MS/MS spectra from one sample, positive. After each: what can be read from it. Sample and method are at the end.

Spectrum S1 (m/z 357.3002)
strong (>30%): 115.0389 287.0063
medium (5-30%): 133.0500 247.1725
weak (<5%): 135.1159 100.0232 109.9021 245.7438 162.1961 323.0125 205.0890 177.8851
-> Likely formula C21H40O4 ([M+H]+, ion C21H41O4+). RT 15.7 min.

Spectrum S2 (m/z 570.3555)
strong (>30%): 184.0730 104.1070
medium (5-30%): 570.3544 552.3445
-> Lipid: LPC 22:5 (C30H52NO7P, [M+H]+). RT 15.3 min.

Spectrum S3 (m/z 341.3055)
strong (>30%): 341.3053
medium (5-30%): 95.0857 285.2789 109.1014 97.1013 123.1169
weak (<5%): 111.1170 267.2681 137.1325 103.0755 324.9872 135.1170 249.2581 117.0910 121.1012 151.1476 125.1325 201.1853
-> Ion formula C21H41O3+; adduct and structure open. RT 16.1 min.

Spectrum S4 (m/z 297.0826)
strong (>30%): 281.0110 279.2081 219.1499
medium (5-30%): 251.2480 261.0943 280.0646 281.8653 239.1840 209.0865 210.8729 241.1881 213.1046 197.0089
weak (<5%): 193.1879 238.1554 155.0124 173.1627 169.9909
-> Unassigned. RT 15.0 min.

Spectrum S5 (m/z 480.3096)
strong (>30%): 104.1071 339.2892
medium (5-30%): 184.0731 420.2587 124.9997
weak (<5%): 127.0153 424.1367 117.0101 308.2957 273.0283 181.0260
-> Ion formula C23H47NO7P+; adduct and structure open. RT 16.8 min.

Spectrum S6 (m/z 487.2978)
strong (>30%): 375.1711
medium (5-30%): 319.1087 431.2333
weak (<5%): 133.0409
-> Likely formula C29H43O4P ([M+H]+, ion C29H44O4P+). RT 15.4 min.
Candidates for C29H43O4P [M+H]+, with the chance of each: 48% CC(C)(C)c1cc2c(c(C(C)(C)C)c1)OP(=O)(O)Oc1c(cc(C(C)(C)C)cc1C(C)(C)C)C2 | 4% CC(C)(C)c1ccc2c(C(C)(C)C)c1Cc1c(C(C)(C)C)ccc(c1C(C)(C)C)OP(=O)(O)O2 | 4% COP1(=O)Oc2c(cc(C(C)(C)C)cc2C(C)(C)C)-c2cc(C(C)(C)C)cc(C(C)(C)C)c2O1 | 4% CC(C)(C)c1cc2c(c(C(C)(C)C)c1)Cc1c(cc(C(C)(C)C)cc1C(C)(C)C)OP(=O)(O)O2 | 40% other

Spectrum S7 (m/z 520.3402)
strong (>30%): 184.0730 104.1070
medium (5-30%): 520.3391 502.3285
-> lysophosphatidylcholine; LPC 18:2; C26H50NO7P; [M+H]+. Double-bond position and branching are not determined. RT 16.8 min.

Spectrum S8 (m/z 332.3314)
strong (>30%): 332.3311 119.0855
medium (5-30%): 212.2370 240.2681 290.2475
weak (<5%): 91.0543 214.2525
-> Ion formula C23H42N+; adduct and structure open. RT 16.7 min.

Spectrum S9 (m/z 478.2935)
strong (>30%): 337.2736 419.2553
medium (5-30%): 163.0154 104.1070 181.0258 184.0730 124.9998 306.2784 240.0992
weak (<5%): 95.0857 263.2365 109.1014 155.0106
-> Ion formula C23H45NO7P+; adduct and structure open. RT 16.3 min.

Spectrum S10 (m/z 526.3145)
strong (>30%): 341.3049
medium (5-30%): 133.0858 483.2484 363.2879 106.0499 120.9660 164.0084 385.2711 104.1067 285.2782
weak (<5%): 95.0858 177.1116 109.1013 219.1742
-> Level 3: C24H48NO9P | [M+H]+ | LPS 18:0 or isomer. Branching and the place of the chain on the backbone are not determined. RT 16.6 min.

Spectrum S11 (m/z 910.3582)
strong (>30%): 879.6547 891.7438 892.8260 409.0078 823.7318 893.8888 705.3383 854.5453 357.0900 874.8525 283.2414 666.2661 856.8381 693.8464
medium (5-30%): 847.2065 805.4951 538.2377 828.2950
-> No annotation. RT 15.6 min.

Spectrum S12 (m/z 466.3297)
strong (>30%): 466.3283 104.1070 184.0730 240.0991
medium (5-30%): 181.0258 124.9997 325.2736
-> Likely formula C23H48NO6P ([M+H]+, ion C23H49NO6P+). RT 15.8 min.

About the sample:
Source: Homo sapiens
MS platform: LTQ Orbitrap Velos
Extract: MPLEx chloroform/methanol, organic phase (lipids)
Material: cultured lung cells, lipid extract
Method: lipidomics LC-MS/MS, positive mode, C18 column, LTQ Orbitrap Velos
Strain: Calu-3
Treatment: mock infection
Time: 36 h
Project: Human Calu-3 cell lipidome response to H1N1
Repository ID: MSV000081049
